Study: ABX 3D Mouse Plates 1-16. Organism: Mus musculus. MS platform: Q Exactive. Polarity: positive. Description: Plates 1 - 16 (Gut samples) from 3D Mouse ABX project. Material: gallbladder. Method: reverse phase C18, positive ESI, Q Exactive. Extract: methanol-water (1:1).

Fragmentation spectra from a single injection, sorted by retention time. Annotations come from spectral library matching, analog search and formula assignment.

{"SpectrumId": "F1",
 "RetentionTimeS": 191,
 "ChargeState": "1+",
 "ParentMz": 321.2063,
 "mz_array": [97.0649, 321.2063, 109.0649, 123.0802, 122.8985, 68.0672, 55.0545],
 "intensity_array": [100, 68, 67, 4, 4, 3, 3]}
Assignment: The ion is C19H29O4+. Estimated probability 0.91.
Assigned peaks: 97.0649 = C6H9O+; 109.0649 = C7H9O+; 321.2063 = C19H29O4+ precursor
Chance of each structure for C19H28O4 [M+H]+: testolic acid, CC1(O)CCC2C(CCC3=CC(=O)CCC32C)C1CCC(=O)O (16%); CC12CCC(=O)C=C1C(O)CC1C2CCC2(C)C(O)CCC12O (13%); CC12CCC(=O)C=C1C(OO)CC1C2CCC2(C)C(O)CCC12 (9%); CC12CCC(=O)C=C1CCC1C2CC(O)C2(C)C(O)CC(O)C12 (5%); none of these (57%)

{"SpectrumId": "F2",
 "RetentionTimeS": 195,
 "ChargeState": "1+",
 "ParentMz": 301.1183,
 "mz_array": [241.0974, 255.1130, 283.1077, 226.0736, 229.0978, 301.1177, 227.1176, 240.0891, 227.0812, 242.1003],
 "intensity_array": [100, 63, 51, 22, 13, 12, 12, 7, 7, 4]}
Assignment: Ion C16H17N2O4+, likely [M+H]+ of C16H16N2O4; structure open. Estimated probability 0.92.
Assigned peaks: 226.0736 = C13H10N2O2+•; 227.0812 = C13H11N2O2+ loss of C3H6O2; 227.1176 = C14H15N2O+ loss of C2H2O3; 229.0978 = C13H13N2O2+ loss of C3H4O2; 241.0974 = C14H13N2O2+ loss of C2H4O2; 255.1130 = C15H15N2O2+ loss of CH2O2; 283.1077 = C16H15N2O3+ loss of H2O; 301.1177 = C16H17N2O4+ precursor
Chance of each structure for C16H16N2O4 [M+H]+: C=CC1=C(C)C(=CC2=NC(=O)C(CCC(=O)O)=C2C)NC1=O (16%); none of these (84%)

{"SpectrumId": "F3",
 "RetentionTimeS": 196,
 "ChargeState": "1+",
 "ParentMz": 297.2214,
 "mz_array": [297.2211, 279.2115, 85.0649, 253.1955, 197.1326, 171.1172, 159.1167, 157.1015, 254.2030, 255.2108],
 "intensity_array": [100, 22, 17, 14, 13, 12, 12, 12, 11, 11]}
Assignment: The ion is C21H29O+. Likely class: Steroids and steroid derivatives. Possibly formed in the source. Estimated probability 1.00.
Assigned peaks: 85.0649 = C5H9O+; 157.1015 = C12H13+; 159.1167 = C12H15+; 171.1172 = C13H15+; 197.1326 = C15H17+; 253.1955 = C19H25+ loss of C2H4O; 254.2030 = C19H26+•; 255.2108 = C19H27+ loss of C2H2O; 279.2115 = C21H27+ loss of H2O; 297.2211 = C21H29O+ precursor

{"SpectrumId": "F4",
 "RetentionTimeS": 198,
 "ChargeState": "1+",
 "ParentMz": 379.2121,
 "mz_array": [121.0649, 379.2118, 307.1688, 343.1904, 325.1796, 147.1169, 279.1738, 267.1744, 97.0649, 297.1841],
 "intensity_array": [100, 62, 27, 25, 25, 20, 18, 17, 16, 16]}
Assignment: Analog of Hydrocortisone (CC12CCC(=O)C=C1CCC1C2C(O)CC2(C)C1CCC2(O)C(=O)CO); mass difference +15.9949, +O. That gives C21H30O6 ([M+H]+). The link is tentative.
Assigned peaks: 97.0649 = C6H9O+; 121.0649 = C8H9O+; 147.1169 = C11H15+; 267.1744 = C19H23O+; 297.1841 = C20H25O2+ loss of CH6O4; 325.1796 = C21H25O3+ loss of 3 H2O; 379.2118 = C21H31O6+ precursor

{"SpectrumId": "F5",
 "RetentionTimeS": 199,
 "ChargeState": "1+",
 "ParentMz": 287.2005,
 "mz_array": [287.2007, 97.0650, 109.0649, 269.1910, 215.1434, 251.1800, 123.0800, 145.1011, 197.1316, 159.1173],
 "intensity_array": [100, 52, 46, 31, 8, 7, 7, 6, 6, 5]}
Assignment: Level 3: C19H26O2 | [M+H]+ | 4-Androstene-3,17-dione or isomer | CC12CCC3C(CCC4=CC(=O)CCC43C)C1CCC2=O.
Assigned peaks: 97.0650 = C6H9O+; 109.0649 = C7H9O+; 123.0800 = C8H11O+; 145.1011 = C11H13+; 159.1173 = C12H15+; 251.1800 = C19H23+ loss of 2 H2O; 269.1910 = C19H25O+ loss of H2O; 287.2007 = C19H27O2+ precursor

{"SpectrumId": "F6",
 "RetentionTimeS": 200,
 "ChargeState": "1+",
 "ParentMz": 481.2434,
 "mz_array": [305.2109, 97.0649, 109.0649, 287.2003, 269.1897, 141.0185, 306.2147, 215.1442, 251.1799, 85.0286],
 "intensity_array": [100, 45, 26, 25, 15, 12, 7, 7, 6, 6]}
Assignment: Ion C25H37O9+, likely [M+H]+ of C25H36O9; structure open. Estimated probability 0.97.
Assigned peaks: 85.0286 = C4H5O2+; 97.0649 = C6H9O+; 109.0649 = C7H9O+; 141.0185 = C6H5O4+; 251.1799 = C19H23+; 269.1897 = C19H25O+; 287.2003 = C19H27O2+; 305.2109 = C19H29O3+

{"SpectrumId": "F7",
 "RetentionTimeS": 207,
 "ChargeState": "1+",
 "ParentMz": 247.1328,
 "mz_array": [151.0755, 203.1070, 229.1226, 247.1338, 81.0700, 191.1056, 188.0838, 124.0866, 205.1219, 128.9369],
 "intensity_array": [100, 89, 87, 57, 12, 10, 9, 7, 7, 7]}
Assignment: The ion is C15H19O3+. Likely class: Benzopyrans. Estimated probability 1.00.
Assigned peaks: 81.0700 = C6H9+; 151.0755 = C9H11O2+ loss of C6H8O; 203.1070 = C13H15O2+ loss of C2H4O; 205.1219 = C13H17O2+ loss of C2H2O; 229.1226 = C15H17O2+ loss of H2O; 247.1338 = C15H19O3+ precursor

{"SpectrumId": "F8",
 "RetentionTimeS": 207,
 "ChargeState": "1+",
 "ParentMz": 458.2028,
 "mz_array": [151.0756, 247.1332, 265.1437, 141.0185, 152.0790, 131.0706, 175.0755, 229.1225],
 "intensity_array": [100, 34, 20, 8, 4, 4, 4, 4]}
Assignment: Ion C21H32NO10+, likely [M+NH4]+ of C21H28O10; structure open. Estimated probability 1.00.
Assigned peaks: 131.0706 = C6H11O3+; 141.0185 = C6H5O4+; 151.0756 = C9H11O2+; 175.0755 = C11H11O2+; 247.1332 = C15H19O3+; 265.1437 = C15H21O4+
Chance of each structure for C21H28O10 [M+NH4]+: gamma-CEHC glucuronide, Cc1c(OC2OC(C(=O)O)C(O)C(O)C2O)cc2c(c1C)OC(C)(CCC(=O)O)CC2 (45%); none of these (55%)

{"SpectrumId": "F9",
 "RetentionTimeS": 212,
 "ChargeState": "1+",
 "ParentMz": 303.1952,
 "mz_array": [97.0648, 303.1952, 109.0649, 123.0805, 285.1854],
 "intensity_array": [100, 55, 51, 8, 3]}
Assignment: The ion is C19H27O3+. Estimated probability 1.00.
Assigned peaks: 97.0648 = C6H9O+; 109.0649 = C7H9O+; 123.0805 = C8H11O+; 303.1952 = C19H27O3+ precursor

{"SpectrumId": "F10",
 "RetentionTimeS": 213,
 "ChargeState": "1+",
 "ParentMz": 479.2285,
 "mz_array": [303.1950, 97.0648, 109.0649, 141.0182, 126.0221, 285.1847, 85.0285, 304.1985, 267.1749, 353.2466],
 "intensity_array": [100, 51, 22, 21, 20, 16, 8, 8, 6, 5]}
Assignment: Ion C25H35O9+, likely [M+H]+ of C25H34O9; structure open. Likely class: Steroids and steroid derivatives. Estimated probability 0.96.
Assigned peaks: 85.0285 = C4H5O2+; 97.0648 = C6H9O+; 109.0649 = C7H9O+; 141.0182 = C6H5O4+; 267.1749 = C19H23O+; 285.1847 = C19H25O2+; 303.1950 = C19H27O3+
Chance of each structure for C25H34O9 [M+H]+: 4-Hadg, CC12CCC3C(CCC4=C(OC5OC(C(=O)O)C(O)C(O)C5O)C(=O)CCC43C)C1CCC2=O (7%); CC12CCC(=O)C=C1CCC1C2CCC2(C)C(OC3OC(C(=O)O)C(O)C(O)C3O)C(=O)CC12 (in silico) (3%); none of these (90%)

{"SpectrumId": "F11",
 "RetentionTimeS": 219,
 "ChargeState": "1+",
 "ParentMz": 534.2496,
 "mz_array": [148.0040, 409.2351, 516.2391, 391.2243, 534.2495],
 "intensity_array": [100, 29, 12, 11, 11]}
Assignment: Ion C26H41NNaO7S+, likely [M+Na]+ of C26H41NO7S; structure open. Estimated probability 0.98.
Assigned peaks: 148.0040 = C2H7NNaO3S+; 409.2351 = C24H34NaO4+; 516.2391 = C26H39NNaO6S+ loss of H2O; 534.2495 = C26H41NNaO7S+ precursor

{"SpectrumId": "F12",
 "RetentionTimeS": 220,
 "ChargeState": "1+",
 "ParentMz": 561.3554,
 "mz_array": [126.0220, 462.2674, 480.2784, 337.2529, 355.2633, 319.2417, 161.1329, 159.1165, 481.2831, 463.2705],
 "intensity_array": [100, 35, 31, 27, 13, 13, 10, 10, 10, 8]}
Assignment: Level 3: related to the [M+NH4]+ ion of taurohyocholic acid, CC(CCC(=O)NCCS(=O)(=O)O)C1CCC2C3C(O)C(O)C4CC(O)CCC4(C)C3CCC12C, with +C2H4 (+28.0313 Da). Likely C28H49NO7S, observed as [M+NH4]+. The link is tentative.
Assigned peaks: 126.0220 = C2H8NO3S+; 159.1165 = C12H15+; 161.1329 = C12H17+; 319.2417 = C16H35N2O2S+; 337.2529 = C16H37N2O3S+

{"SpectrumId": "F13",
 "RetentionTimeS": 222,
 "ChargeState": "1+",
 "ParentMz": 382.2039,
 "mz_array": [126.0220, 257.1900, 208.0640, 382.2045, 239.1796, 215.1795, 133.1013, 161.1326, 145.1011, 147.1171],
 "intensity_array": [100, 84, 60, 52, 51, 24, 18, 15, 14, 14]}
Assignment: The ion is C20H32NO4S+. Estimated probability 0.95.
Assigned peaks: 126.0220 = C2H8NO3S+; 133.1013 = C10H13+; 145.1011 = C11H13+; 147.1171 = C11H15+; 161.1326 = C12H17+; 208.0640 = C7H14NO4S+; 215.1795 = C16H23+; 239.1796 = C18H23+; 257.1900 = C18H25O+; 382.2045 = C20H32NO4S+ precursor

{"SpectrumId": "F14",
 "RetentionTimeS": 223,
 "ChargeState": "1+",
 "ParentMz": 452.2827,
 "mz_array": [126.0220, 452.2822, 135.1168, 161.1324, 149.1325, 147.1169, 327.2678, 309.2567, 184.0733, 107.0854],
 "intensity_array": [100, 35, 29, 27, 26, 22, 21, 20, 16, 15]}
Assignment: Level 3: related to the [M+H-2H2O]+ ion of (((7a,12b)-7,12-dihydroxy-24-oxocholan-24-yl)amino)ethanesulfonic acid, CC(CCC(=O)NCCS(=O)(=O)O)C1CCC2C3C(O)CC4CCCCC4(C)C3CC(O)C12C, with -C (-12.0000 Da). That gives C25H42NO4S+. The scaffold is a hypothesis.
Assigned peaks: 107.0854 = C8H11+; 126.0220 = C2H8NO3S+; 135.1168 = C10H15+; 147.1169 = C11H15+; 149.1325 = C11H17+; 161.1324 = C12H17+; 309.2567 = C23H33+; 327.2678 = C23H35O+; 452.2822 = C25H42NO4S+ precursor

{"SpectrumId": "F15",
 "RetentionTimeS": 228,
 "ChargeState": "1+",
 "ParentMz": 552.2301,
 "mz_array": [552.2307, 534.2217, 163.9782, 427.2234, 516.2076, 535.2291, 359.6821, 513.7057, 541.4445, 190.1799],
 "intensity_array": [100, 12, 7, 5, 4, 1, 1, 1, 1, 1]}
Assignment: The ion is best explained as C26H31FN9O2S+.
Assigned peaks: 190.1799 = C10H24NO2+; 427.2234 = C25H27N6O+; 516.2076 = C26H27FN9S+ loss of 2 H2O; 534.2217 = C26H29FN9OS+ loss of H2O; 535.2291 = C26H30FN9OS+•; 552.2307 = C26H31FN9O2S+ precursor

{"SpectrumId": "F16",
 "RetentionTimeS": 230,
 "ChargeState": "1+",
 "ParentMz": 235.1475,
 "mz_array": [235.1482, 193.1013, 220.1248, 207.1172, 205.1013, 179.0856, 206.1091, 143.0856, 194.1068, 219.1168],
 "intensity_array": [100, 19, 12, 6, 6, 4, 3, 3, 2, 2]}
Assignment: The ion is C18H19+. Estimated probability 0.98.
Assigned peaks: 143.0856 = C11H11+ loss of C7H8; 179.0856 = C14H11+ loss of C4H8; 193.1013 = C15H13+ loss of C3H6; 205.1013 = C16H13+ loss of C2H6; 206.1091 = C16H14+•; 207.1172 = C16H15+ loss of C2H4; 219.1168 = C17H15+ loss of CH4; 220.1248 = C17H16+•; 235.1482 = C18H19+ precursor

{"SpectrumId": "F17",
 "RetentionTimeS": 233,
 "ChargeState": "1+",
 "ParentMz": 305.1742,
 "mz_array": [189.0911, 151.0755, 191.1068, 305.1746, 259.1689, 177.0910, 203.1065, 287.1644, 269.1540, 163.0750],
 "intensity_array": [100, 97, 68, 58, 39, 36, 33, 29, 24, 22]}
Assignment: The ion is C18H25O4+. Estimated probability 1.00.
Assigned peaks: 151.0755 = C9H11O2+; 163.0750 = C10H11O2+; 177.0910 = C11H13O2+; 189.0911 = C12H13O2+; 191.1068 = C12H15O2+; 203.1065 = C13H15O2+; 259.1689 = C17H23O2+ loss of CH2O2; 269.1540 = C18H21O2+ loss of 2 H2O; 287.1644 = C18H23O3+ loss of H2O; 305.1746 = C18H25O4+ precursor

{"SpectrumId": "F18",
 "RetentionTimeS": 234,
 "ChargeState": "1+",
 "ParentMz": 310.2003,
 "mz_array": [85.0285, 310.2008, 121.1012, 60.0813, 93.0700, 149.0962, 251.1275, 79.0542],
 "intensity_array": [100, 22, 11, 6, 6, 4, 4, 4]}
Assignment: Fragments are those of a acylcarnitine. Mass fits CAR 10:3, C17H27NO4, as [M+H]+.
Assigned peaks: 60.0813 = C3H10N+; 85.0285 = C4H5O2+; 93.0700 = C7H9+; 121.1012 = C9H13+; 149.0962 = C10H13O+; 310.2008 = C17H28NO4+ precursor

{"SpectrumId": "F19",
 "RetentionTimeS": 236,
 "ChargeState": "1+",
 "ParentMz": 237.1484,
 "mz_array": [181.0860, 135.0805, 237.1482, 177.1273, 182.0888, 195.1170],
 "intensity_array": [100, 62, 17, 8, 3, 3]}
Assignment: The ion is C14H21O3+. Estimated probability 1.00.
Assigned peaks: 135.0805 = C9H11O+; 177.1273 = C12H17O+ loss of C2H4O2; 181.0860 = C10H13O3+ loss of C4H8; 237.1482 = C14H21O3+ precursor

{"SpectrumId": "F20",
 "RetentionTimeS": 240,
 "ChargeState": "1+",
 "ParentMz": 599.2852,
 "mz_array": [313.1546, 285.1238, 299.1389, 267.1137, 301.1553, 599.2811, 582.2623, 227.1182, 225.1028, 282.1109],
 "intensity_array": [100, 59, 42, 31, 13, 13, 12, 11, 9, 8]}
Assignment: Ion C34H39N4O6+, likely [M+H]+ of C34H38N4O6; structure open. Likely class: Tetrapyrroles and derivatives. Estimated probability 0.96.
Assigned peaks: 225.1028 = C14H13N2O+; 227.1182 = C14H15N2O+; 267.1137 = C16H15N2O2+; 285.1238 = C16H17N2O3+; 299.1389 = C17H19N2O3+; 301.1553 = C17H21N2O3+; 313.1546 = C18H21N2O3+; 582.2623 = C34H36N3O6+ loss of NH3; 599.2811 = C34H39N4O6+ precursor
Chance of each structure for C34H38N4O6 [M+H]+: C=CC1=C(C)C(=Cc2[nH]c(Cc3[nH]c(C=C4NC(=O)C(C)=C4C=C)c(C)c3CCC(=O)O)c(CCC(=O)OC)c2C)NC1=O (11%); C=CC1=C(C)C(=O)NC1=Cc1[nH]c(Cc2[nH]c(C=C3NC(=O)C(C)=C3C=C)c(C)c2CCC(=O)OC)c(CCC(=O)O)c1C (5%); C=CC1=C(C)C(=O)NC1=CC1=NC(C(C)c2[nH]c(C=C3NC(=O)C(C)=C3C=C)c(C)c2CCC(=O)O)C(CCC(=O)O)=C1C (5%); none of these (79%)

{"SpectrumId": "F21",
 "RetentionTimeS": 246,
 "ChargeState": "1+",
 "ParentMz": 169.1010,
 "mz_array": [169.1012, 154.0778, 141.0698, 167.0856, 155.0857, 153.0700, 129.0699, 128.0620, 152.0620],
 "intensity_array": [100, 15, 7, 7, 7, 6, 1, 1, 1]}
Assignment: The ion is C13H13+. Estimated probability 1.00.
Assigned peaks: 129.0699 = C10H9+ loss of C3H4; 141.0698 = C11H9+ loss of C2H4; 153.0700 = C12H9+ loss of CH4; 154.0778 = C12H10+•; 155.0857 = C12H11+ loss of CH2; 169.1012 = C13H13+ precursor

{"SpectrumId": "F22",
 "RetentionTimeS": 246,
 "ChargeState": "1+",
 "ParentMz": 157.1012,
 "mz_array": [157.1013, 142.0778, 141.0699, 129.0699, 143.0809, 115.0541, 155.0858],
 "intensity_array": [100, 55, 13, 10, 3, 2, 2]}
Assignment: The ion is C12H13+. Estimated probability 1.00.
Assigned peaks: 129.0699 = C10H9+ loss of C2H4; 141.0699 = C11H9+ loss of CH4; 142.0778 = C11H10+•; 157.1013 = C12H13+ precursor

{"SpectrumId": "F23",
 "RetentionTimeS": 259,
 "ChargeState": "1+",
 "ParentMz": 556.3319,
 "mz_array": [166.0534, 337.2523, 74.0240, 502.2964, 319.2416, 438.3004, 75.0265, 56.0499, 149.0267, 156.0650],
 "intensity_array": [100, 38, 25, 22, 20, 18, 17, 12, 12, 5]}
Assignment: Ion C29H50NO7S+, likely [M+H]+ of C29H49NO7S; structure open. Estimated probability 0.98.
Assigned peaks: 56.0499 = C3H6N+; 74.0240 = C2H4NO2+; 75.0265 = C3H7S+; 149.0267 = C5H9O3S+; 156.0650 = C7H10NO3+; 166.0534 = C5H12NO3S+; 438.3004 = C28H40NO3+; 502.2964 = C26H46O7S+•
Chance of each structure for C29H49NO7S [M+H]+: CC(CCC(=O)NC(CCS(C)=O)C(=O)O)C1CCC2C3C(O)CC4CC(O)CCC4(C)C3CC(O)C12C (in silico) (17%); CC(CCC(=O)NC(CCS(C)=O)C(=O)O)C1CCC2C3C(O)C(O)C4CC(O)CCC4(C)C3CCC12C (in silico) (4%); none of these (79%)

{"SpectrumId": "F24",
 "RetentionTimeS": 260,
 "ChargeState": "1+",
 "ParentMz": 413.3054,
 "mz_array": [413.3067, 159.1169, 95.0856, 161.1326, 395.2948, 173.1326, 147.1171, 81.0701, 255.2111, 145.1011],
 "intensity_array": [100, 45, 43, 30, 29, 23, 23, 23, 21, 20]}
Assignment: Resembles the [M+H-H2O]+ spectrum of 9-acetyl-17-hydroxy-10,14-dimethyl-20-oxahexacyclo[11.9.0.0<2,10>.0<4,9>.0<14, 19>.0<19,21>]docosane (CC(=O)C12CCCCC1CC1C3CC4OC45CC(O)CCC5(C)C3CCC12C, m/z 369.2788); the precursor differs by +C2H4O. That gives C27H41O3+. Treat the relationship as a lead only.
Assigned peaks: 81.0701 = C6H9+; 95.0856 = C7H11+; 145.1011 = C11H13+; 147.1171 = C11H15+; 159.1169 = C12H15+; 161.1326 = C12H17+; 173.1326 = C13H17+; 395.2948 = C27H39O2+ loss of H2O; 413.3067 = C27H41O3+ precursor

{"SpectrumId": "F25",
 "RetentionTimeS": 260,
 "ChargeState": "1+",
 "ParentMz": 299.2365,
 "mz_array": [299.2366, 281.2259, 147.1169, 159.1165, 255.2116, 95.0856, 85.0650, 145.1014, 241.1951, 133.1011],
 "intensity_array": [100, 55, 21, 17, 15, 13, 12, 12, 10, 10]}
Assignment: The ion is C21H31O+. Likely class: Steroids and steroid derivatives. Estimated probability 1.00.
Assigned peaks: 85.0650 = C5H9O+; 95.0856 = C7H11+; 133.1011 = C10H13+; 145.1014 = C11H13+; 147.1169 = C11H15+; 159.1165 = C12H15+; 241.1951 = C18H25+ loss of C3H6O; 255.2116 = C19H27+ loss of C2H4O; 281.2259 = C21H29+ loss of H2O; 299.2366 = C21H31O+ precursor

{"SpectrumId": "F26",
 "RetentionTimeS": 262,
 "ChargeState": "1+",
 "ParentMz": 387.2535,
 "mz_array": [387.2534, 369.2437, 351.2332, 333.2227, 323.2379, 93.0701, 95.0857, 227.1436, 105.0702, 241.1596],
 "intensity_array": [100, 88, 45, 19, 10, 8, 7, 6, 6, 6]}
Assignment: Level 3: related to the [M+H-H2O]+ ion of 12-Ketolithocholic acid, CC(CCC(=O)O)C1CCC2C3CCC4CC(O)CCC4(C)C3CC(=O)C12C, with +O -H2 (+13.9793 Da). That gives C24H35O4+. Likely change: CH2 oxidized to a carbonyl. The link is tentative.
Assigned peaks: 95.0857 = C7H11+; 227.1436 = C16H19O+; 241.1596 = C17H21O+; 323.2379 = C23H31O+ loss of CH2O2 + H2O; 333.2227 = C24H29O+ loss of 3 H2O; 351.2332 = C24H31O2+ loss of 2 H2O; 369.2437 = C24H33O3+ loss of H2O; 387.2534 = C24H35O4+ precursor

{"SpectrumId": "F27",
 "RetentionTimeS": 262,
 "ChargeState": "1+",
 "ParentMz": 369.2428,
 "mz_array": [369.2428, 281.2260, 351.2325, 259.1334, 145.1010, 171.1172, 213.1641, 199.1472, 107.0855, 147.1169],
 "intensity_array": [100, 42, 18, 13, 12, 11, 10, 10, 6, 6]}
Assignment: The ion is C24H33O3+. Likely class: Steroids and steroid derivatives. Estimated probability 1.00. Co-elutes with F26, which gives this ion as a fragment: possibly formed in the source.
Assigned peaks: 107.0855 = C8H11+; 145.1010 = C11H13+; 147.1169 = C11H15+; 171.1172 = C13H15+; 213.1641 = C16H21+; 259.1334 = C16H19O3+; 281.2260 = C21H29+ loss of C3H4O3; 351.2325 = C24H31O2+ loss of H2O; 369.2428 = C24H33O3+ precursor

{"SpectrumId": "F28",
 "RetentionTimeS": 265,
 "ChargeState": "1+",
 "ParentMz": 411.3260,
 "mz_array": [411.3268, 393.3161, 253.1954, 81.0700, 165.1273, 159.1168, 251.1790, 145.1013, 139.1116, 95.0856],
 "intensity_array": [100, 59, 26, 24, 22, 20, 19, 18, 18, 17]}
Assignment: The ion is C28H43O2+. Estimated probability 0.98.
Assigned peaks: 81.0700 = C6H9+; 95.0856 = C7H11+; 139.1116 = C9H15O+; 145.1013 = C11H13+; 159.1168 = C12H15+; 165.1273 = C11H17O+; 251.1790 = C19H23+; 253.1954 = C19H25+; 393.3161 = C28H41O+ loss of H2O; 411.3268 = C28H43O2+ precursor

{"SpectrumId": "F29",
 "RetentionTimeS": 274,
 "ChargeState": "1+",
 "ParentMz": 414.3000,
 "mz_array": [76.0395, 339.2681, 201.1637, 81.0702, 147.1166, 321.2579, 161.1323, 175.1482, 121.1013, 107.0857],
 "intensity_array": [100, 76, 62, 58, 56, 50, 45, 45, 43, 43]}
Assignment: Putatively Glycoursodeoxycholic acid (C26H43NO5, [M+H-2H2O]+): CC(CCC(=O)NCC(=O)O)C1CCC2C3C(O)CC4CC(O)CCC4(C)C3CCC12C Stereochemistry is not determined.
Assigned peaks: 76.0395 = C2H6NO2+; 81.0702 = C6H9+; 107.0857 = C8H11+; 121.1013 = C9H13+; 147.1166 = C11H15+; 161.1323 = C12H17+; 175.1482 = C13H19+; 201.1637 = C15H21+; 321.2579 = C24H33+ loss of C2H7NO3; 339.2681 = C24H35O+ loss of C2H5NO2

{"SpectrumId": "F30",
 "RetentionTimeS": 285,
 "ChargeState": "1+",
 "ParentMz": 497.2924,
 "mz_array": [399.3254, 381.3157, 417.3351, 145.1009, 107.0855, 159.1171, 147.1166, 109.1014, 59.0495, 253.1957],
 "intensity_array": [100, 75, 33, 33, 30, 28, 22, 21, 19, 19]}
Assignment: The ion is C27H45O6S+. Estimated probability 1.00.
Assigned peaks: 59.0495 = C3H7O+; 107.0855 = C8H11+; 109.1014 = C8H13+; 145.1009 = C11H13+; 147.1166 = C11H15+; 159.1171 = C12H15+; 253.1957 = C19H25+; 399.3254 = C27H43O2+ loss of H2O4S; 417.3351 = C27H45O3+ loss of SO3

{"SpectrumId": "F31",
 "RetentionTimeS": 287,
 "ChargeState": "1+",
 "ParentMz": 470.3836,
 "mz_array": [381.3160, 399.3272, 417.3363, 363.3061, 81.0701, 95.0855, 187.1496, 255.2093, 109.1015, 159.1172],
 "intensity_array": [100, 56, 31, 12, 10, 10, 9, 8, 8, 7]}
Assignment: Ion C27H52NO5+, likely [M+NH4]+ of C27H48O5; structure open. Estimated probability 0.94.
Assigned peaks: 81.0701 = C6H9+; 95.0855 = C7H11+; 109.1015 = C8H13+; 159.1172 = C12H15+; 381.3160 = C27H41O+ loss of H11NO4; 399.3272 = C27H43O2+ loss of H9NO3; 417.3363 = C27H45O3+ loss of 2 H2O + NH3
Chance of each structure for C27H48O5 [M+NH4]+: 5beta-Bufol, CC(CCCC(C)(O)CO)C1CCC2C3C(O)CC4CC(O)CCC4(C)C3CC(O)C12C (9%); 5alpha-cholestan-3beta,6alpha,8beta,15alpha,24S-triol, CC(C)C(O)CCC(C)C1CC(O)C2C1(C)CCC1C3(C)CCC(O)CC3C(O)CC12O (6%); none of these (85%)

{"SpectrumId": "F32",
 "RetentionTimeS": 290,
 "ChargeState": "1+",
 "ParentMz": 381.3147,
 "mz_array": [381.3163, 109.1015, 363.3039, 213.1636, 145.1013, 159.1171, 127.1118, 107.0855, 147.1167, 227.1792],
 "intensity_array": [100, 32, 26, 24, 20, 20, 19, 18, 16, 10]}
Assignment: The ion is C27H41O+. Estimated probability 1.00. Co-elutes with F31, which gives this ion as a fragment: possibly formed in the source.
Assigned peaks: 107.0855 = C8H11+; 109.1015 = C8H13+; 127.1118 = C8H15O+; 145.1013 = C11H13+; 147.1167 = C11H15+; 159.1171 = C12H15+; 213.1636 = C16H21+; 227.1792 = C17H23+; 363.3039 = C27H39+ loss of H2O; 381.3163 = C27H41O+ precursor

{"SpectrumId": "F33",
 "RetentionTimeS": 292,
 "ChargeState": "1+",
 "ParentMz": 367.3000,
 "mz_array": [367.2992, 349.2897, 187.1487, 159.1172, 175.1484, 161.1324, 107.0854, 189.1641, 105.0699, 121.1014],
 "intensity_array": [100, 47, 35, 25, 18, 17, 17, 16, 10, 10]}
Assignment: The ion is C26H39O+. Estimated probability 0.97.
Assigned peaks: 105.0699 = C8H9+; 107.0854 = C8H11+; 121.1014 = C9H13+; 159.1172 = C12H15+; 161.1324 = C12H17+; 175.1484 = C13H19+; 187.1487 = C14H19+; 189.1641 = C14H21+; 349.2897 = C26H37+ loss of H2O; 367.2992 = C26H39O+ precursor

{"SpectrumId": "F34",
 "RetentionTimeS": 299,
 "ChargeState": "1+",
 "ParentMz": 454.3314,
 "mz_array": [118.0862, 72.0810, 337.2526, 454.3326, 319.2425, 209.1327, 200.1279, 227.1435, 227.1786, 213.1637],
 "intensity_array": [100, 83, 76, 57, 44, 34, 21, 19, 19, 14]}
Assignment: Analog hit: Val-UDCA | CC(C)C(NC(=O)CCC(C)C1CCC2C3C(O)CC4CC(O)CCC4(C)C3CCC12C)C(=O)O | [M+H-2H2O]+ | delta -2.0157 | -H2. Ion formula C29H44NO3+. Treat the relationship as a lead only.
Assigned peaks: 118.0862 = C5H12NO2+; 200.1279 = C10H18NO3+; 209.1327 = C16H17+; 213.1637 = C16H21+; 227.1435 = C16H19O+; 227.1786 = C17H23+; 319.2425 = C24H31+; 337.2526 = C24H33O+; 454.3326 = C29H44NO3+ precursor

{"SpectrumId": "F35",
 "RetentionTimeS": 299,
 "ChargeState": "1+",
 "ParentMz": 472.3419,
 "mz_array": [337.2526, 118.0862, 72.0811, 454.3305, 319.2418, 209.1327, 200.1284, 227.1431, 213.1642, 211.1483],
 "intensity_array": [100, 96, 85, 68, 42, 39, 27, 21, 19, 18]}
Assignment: The ion is C29H46NO4+. Likely class: Steroids and steroid derivatives. Estimated probability 1.00.
Assigned peaks: 72.0811 = C4H10N+; 118.0862 = C5H12NO2+; 200.1284 = C10H18NO3+; 209.1327 = C16H17+; 211.1483 = C16H19+; 213.1642 = C16H21+; 227.1431 = C16H19O+; 337.2526 = C24H33O+; 454.3305 = C29H44NO3+ loss of H2O

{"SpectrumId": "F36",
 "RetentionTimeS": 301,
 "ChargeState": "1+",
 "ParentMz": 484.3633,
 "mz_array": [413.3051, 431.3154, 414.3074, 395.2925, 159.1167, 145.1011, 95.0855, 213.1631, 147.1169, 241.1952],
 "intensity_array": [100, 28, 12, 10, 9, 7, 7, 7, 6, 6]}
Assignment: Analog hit: trihydroxycholestanoic acid | CC(CCCC(C)C1CCC2C3C(O)CC4CC(O)CCC4(C)C3CC(O)C12C)C(=O)O | [M+NH4]+ | delta +15.9949 | +O. Ion C27H50NO6+, neutral C27H46O6. Likely change: an extra oxygen (hydroxylated or oxidized form).
Assigned peaks: 95.0855 = C7H11+; 145.1011 = C11H13+; 147.1169 = C11H15+; 159.1167 = C12H15+; 213.1631 = C16H21+; 241.1952 = C18H25+; 413.3051 = C27H41O3+ loss of H9NO3; 431.3154 = C27H43O4+ loss of 2 H2O + NH3

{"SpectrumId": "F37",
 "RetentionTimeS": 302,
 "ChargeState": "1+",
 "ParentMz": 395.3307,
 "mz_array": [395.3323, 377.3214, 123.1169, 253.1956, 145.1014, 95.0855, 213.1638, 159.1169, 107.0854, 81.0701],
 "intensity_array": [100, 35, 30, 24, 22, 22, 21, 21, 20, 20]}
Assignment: The ion is C28H43O+. Estimated probability 1.00.
Assigned peaks: 81.0701 = C6H9+; 95.0855 = C7H11+; 107.0854 = C8H11+; 123.1169 = C9H15+; 145.1014 = C11H13+; 159.1169 = C12H15+; 213.1638 = C16H21+; 253.1956 = C19H25+; 377.3214 = C28H41+ loss of H2O; 395.3323 = C28H43O+ precursor

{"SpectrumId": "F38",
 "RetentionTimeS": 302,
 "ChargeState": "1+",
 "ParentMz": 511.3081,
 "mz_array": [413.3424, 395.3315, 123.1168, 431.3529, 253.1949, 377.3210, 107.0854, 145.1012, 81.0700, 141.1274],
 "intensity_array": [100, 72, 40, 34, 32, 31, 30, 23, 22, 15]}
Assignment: Ion C28H47O6S+, likely [M+H-2H2O]+ of C28H50O8S; structure open. Estimated probability 0.77.
Assigned peaks: 81.0700 = C6H9+; 107.0854 = C8H11+; 123.1168 = C9H15+; 141.1274 = C9H17O+; 145.1012 = C11H13+; 253.1949 = C19H25+; 413.3424 = C28H45O2+ loss of H2O4S; 431.3529 = C28H47O3+ loss of SO3
Chance of each structure for C28H50O8S [M+H-2H2O]+: CC(CCC(C)C(C)(O)COS(=O)(=O)O)C1CCC2C3C(O)CC4CC(O)CCC4(C)C3CC(O)C12C (in silico) (11%); none of these (89%)

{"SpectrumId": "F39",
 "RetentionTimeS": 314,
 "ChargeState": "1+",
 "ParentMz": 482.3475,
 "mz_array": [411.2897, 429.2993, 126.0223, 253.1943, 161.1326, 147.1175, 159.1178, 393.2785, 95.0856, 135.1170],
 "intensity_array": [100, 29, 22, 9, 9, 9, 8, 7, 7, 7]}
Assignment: Ion C27H48NO6+, likely [M+NH4]+ of C27H44O6; structure open. Likely class: Steroids and steroid derivatives. Estimated probability 0.93.
Assigned peaks: 95.0856 = C7H11+; 135.1170 = C10H15+; 147.1175 = C11H15+; 159.1178 = C12H15+; 161.1326 = C12H17+; 253.1943 = C19H25+; 393.2785 = C27H37O2+ loss of H11NO4; 411.2897 = C27H39O3+ loss of H9NO3; 429.2993 = C27H41O4+ loss of 2 H2O + NH3
Chance of each structure for C27H44O6 [M+NH4]+: CC(CC=CC(CO)C(=O)O)C1CCC2C3C(O)CC4CC(O)CCC4(C)C3CC(O)C12C (30%); CC(=CCCC(C)C1CCC2C3C(O)CC4CC(O)CC(O)C4(C)C3CC(O)C12C)C(=O)O (4%); none of these (66%)

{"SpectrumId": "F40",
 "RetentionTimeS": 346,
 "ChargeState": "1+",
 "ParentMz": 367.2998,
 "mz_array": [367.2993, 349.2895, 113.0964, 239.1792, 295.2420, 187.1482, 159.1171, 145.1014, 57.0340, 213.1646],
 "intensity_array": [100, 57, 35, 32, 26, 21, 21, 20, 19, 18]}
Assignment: The ion is C26H39O+. Estimated probability 1.00.
Assigned peaks: 57.0340 = C3H5O+; 113.0964 = C7H13O+; 145.1014 = C11H13+; 159.1171 = C12H15+; 187.1482 = C14H19+; 213.1646 = C16H21+; 239.1792 = C18H23+; 295.2420 = C22H31+ loss of C4H8O; 349.2895 = C26H37+ loss of H2O; 367.2993 = C26H39O+ precursor
Chance of each structure for C26H42O3 [M+H-2H2O]+: CCC(=O)CCC(C)C1CCC2C3C=CC4CC(O)CCC4(C)C3CC(O)C12C (in silico) (10%); none of these (90%)

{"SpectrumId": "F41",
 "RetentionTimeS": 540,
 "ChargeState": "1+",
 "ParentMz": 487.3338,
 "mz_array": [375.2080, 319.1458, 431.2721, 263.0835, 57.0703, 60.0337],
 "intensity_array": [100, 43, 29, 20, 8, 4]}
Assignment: Ion C30H48O3P+, likely [M+H]+ of C30H47O3P; structure open. Estimated probability 0.98.
Assigned peaks: 57.0703 = C4H9+; 263.0835 = C14H16O3P+; 319.1458 = C18H24O3P+; 375.2080 = C22H32O3P+; 431.2721 = C26H40O3P+ loss of C4H8
Chance of each structure for C30H47O3P [M+H]+: CCP(=O)(Oc1ccc(C(C)(C)C)cc1C(C)(C)C)Oc1ccc(C(C)(C)C)cc1C(C)(C)C (in silico) (8%); bis(2,4-ditert-butyl-6-methylphenyl) hydrogen phosphite, Cc1cc(C(C)(C)C)cc(C(C)(C)C)c1OP(O)Oc1c(C)cc(C(C)(C)C)cc1C(C)(C)C (6%); bis(2,4-ditert-butylphenyl) ethyl phosphite, CCOP(Oc1ccc(C(C)(C)C)cc1C(C)(C)C)Oc1ccc(C(C)(C)C)cc1C(C)(C)C (4%); bis(2,6-ditert-butyl-4-methylphenyl) hydrogen phosphite, Cc1cc(C(C)(C)C)c(OP(O)Oc2c(C(C)(C)C)cc(C)cc2C(C)(C)C)c(C(C)(C)C)c1 (4%); none of these (78%)
